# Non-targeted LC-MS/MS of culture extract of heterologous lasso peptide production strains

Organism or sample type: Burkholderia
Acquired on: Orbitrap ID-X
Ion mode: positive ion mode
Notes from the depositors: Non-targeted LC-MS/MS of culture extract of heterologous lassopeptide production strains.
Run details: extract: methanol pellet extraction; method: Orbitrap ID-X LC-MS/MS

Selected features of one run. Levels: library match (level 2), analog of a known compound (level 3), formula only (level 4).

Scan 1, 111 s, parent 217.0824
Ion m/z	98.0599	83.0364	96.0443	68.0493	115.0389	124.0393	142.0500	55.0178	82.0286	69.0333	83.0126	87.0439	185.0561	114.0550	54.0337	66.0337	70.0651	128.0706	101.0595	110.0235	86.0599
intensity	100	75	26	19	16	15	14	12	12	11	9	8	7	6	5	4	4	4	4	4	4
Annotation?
C8H13N2O5+; most likely C8H12N2O5 as [M+H]+. No structure assigned. Estimated probability 0.92.

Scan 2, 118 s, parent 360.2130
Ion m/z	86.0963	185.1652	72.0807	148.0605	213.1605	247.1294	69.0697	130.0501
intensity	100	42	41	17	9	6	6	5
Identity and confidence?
C16H30N3O6+; most likely C16H29N3O6 as [M+H]+. No structure assigned. Likely class: Polypeptides. Estimated probability 1.00.
Candidates for C16H29N3O6 [M+H]+, with the chance of each: Ile-Val-Glu, CCC(C)C(N)C(=O)NC(C(=O)NC(CCC(=O)O)C(=O)O)C(C)C 48%; Leu-Val-Glu, CC(C)CC(N)C(=O)NC(C(=O)NC(CCC(=O)O)C(=O)O)C(C)C 6%; Val-Ile-Glu, CCC(C)C(NC(=O)C(N)C(C)C)C(=O)NC(CCC(=O)O)C(=O)O 4%; other 42%

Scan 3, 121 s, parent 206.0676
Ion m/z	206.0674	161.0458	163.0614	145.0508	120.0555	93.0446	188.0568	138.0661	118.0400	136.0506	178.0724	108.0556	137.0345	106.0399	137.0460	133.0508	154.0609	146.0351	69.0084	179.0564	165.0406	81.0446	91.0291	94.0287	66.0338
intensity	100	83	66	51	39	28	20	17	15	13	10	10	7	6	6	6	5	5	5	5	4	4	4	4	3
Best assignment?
C8H8N5O2+; most likely C8H7N5O2 as [M+H]+. No structure assigned. Likely class: Pteridines and derivatives. Estimated probability 0.91.
Candidates for C8H7N5O2 [M+H]+, with the chance of each: 6-acetyl-2-amino-3H-pteridin-4-one, CC(=O)c1cnc2nc(N)[nH]c(=O)c2n1 28%; 7-acetyl-2-amino-3H-pteridin-4-one, CC(=O)c1cnc2c(=O)[nH]c(N)nc2n1 11%; fpreQ1, NC1=NC(=O)C2=C(CNC=O)C=NC2=N1 11%; other 50%

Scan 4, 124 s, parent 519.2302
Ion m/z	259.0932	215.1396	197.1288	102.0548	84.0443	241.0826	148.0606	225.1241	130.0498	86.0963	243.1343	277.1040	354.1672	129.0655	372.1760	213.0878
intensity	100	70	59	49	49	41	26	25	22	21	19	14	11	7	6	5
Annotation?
C21H35N4O11+; most likely C21H34N4O11 as [M+H]+. No structure assigned. Likely class: Polypeptides. Estimated probability 0.99.
Candidates for C21H34N4O11 [M+H]+, with the chance of each: CC(C)CC(NC(=O)C(N)CCC(=O)O)C(=O)NC(CCC(=O)O)C(=O)NC(CCC(=O)O)C(=O)O (in silico) 15%; other 85%

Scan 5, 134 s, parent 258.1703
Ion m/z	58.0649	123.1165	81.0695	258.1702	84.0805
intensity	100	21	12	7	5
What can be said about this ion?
Ion formula C13H24NO4+; adduct and structure open. Estimated probability 1.00.

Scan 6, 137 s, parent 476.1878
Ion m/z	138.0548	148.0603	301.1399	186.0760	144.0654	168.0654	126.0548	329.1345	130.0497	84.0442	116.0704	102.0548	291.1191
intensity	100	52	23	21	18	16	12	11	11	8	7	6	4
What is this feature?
[M+H]+, C19H29N3O11, CC(=O)NC1C2OCC(O2)C(O)C1OC(C)C(=O)NC(C)C(=O)NC(CCC(=O)O)C(=O)O, (anNAM)-Ae [level 2]. Belongs to Carboxylic acids and derivatives.

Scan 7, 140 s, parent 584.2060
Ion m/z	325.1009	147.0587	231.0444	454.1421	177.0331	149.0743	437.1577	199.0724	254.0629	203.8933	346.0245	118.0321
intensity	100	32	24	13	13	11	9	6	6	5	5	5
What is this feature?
C21H38N5O10S2+; most likely C21H37N5O10S2 as [M+H]+. No structure assigned. Likely class: Carboxylic acids and derivatives. Estimated probability 0.91.
Candidates for C21H37N5O10S2 [M+H]+, with the chance of each: CC(C)(CO)C(O)C(=O)NCCC(=O)NCCSSCC(NC(=O)CCC(N)C(=O)O)C(=O)NCC(=O)O (in silico) 20%; other 80%

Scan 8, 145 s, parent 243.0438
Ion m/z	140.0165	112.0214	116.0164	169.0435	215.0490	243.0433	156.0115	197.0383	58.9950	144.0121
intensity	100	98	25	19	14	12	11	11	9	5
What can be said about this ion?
Ion formula C9H11N2O4S+; adduct and structure open. Likely class: Carboxylic acids and derivatives. Estimated probability 0.98.

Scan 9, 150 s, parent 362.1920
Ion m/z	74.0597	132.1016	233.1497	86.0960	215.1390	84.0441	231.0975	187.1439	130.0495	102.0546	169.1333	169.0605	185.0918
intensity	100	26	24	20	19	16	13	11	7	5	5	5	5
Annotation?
Level 3: related to the [M+H]+ ion of gamma-Glu-Thr-Gly, CC(O)C(NC(=O)CCC(N)C(=O)O)C(=O)NCC(=O)O, with +C4H8 (+56.0626 Da). That gives C15H27N3O7 ([M+H]+). The scaffold is a hypothesis.

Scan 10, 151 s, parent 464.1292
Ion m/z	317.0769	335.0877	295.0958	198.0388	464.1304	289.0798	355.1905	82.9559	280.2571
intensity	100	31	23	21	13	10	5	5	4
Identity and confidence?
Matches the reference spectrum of folic acid. Formula C19H19N7O6, ion [M+Na]+, structure N=c1nc(O)c2nc(CNc3ccc(C(=O)NC(CCC(=O)O)C(=O)O)cc3)cnc2[nH]1. Class: Organic acids and derivatives / Carboxylic acids and derivatives.

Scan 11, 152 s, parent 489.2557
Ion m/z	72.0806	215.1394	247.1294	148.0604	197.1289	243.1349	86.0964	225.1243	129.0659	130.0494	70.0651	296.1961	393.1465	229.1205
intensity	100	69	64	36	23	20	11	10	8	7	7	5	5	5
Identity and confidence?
C21H37N4O9+; most likely C21H36N4O9 as [M+H]+. No structure assigned. Likely class: Polypeptides. Estimated probability 0.99.
Candidates for C21H36N4O9 [M+H]+, with the chance of each: CC(C)CC(NC(=O)C(N)CCC(=O)O)C(=O)NC(C(=O)NC(CCC(=O)O)C(=O)O)C(C)C (in silico) 6%; CCC(C)C(NC(=O)C(N)CCC(=O)O)C(=O)NC(C(=O)NC(CCC(=O)O)C(=O)O)C(C)C (in silico) 4%; other 90%

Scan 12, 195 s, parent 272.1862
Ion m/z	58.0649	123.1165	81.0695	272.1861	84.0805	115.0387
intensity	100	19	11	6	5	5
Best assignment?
C14H26NO4+; most likely C14H25NO4 as [M+H]+. No structure assigned. Likely class: Fatty Acyls. Estimated probability 0.98.
Candidates for C14H25NO4 [M+H]+, with the chance of each: COC(=O)CCC(=O)OC1CC(C)(C)NC(C)(C)C1 25%; CC1(C)CC(OC(=O)CCCC(=O)O)CC(C)(C)N1 23%; CC(CC(=O)OC1CC(C)(C)NC(C)(C)C1)C(=O)O 4%; other 48%

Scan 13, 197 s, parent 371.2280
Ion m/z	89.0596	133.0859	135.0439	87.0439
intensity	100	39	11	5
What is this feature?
[M+H]+ of C16H34O9: Octaethylene glycol, OCCOCCOCCOCCOCCOCCOCCOCCO, or an isomer much like it. Likely class: Organooxygen compounds. Estimated probability 0.91.
Candidates for C16H34O9 [M+H]+, with the chance of each: Octaethylene glycol, OCCOCCOCCOCCOCCOCCOCCOCCO 45%; other 55%

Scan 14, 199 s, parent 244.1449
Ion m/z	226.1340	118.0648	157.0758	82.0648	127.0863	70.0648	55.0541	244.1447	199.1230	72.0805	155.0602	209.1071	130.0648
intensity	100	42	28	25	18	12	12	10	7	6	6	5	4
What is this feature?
C14H18N3O+; most likely C14H17N3O as [M+H]+. No structure assigned. Likely class: Indoles and derivatives. Estimated probability 0.91.
Candidates for C14H17N3O [M+H]+, with the chance of each: OC(C1=NCCCCN1)c1c[nH]c2ccccc12 (in silico) 13%; other 87%

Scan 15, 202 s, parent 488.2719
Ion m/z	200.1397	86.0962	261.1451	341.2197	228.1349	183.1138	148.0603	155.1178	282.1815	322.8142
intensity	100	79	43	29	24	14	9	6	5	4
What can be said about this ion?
C21H38N5O8+; most likely C21H37N5O8 as [M+H]+. No structure assigned. Estimated probability 0.99.

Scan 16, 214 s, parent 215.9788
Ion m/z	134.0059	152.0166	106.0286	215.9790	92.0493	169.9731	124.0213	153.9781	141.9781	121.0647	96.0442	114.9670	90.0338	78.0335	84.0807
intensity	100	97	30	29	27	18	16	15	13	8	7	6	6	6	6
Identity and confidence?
[M+H]+, C7H5NO3S2, O=S(=O)(O)c1nc2ccccc2s1, 2-Benzothiazolesulfonic acid [level 2]. Compound class: Benzothiazoles.

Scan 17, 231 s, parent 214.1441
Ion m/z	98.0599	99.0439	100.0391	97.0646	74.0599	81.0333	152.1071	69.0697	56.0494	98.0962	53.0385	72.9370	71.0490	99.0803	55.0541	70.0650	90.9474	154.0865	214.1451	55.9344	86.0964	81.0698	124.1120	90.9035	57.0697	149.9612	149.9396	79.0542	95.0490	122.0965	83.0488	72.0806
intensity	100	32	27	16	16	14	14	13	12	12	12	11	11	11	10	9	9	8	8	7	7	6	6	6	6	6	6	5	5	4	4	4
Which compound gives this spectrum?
Ion formula C11H20NO3+; adduct and structure open. Estimated probability 1.00.

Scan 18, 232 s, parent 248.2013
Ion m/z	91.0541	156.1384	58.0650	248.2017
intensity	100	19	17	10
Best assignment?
C16H26NO+; most likely C16H26NO as [M]+. No structure assigned. Likely class: Benzene and substituted derivatives. Estimated probability 0.86.
Candidates for C16H26NO [M]+, with the chance of each: CC(=O)CCCCC[N+](C)(C)Cc1ccccc1 (in silico) 23%; other 77%
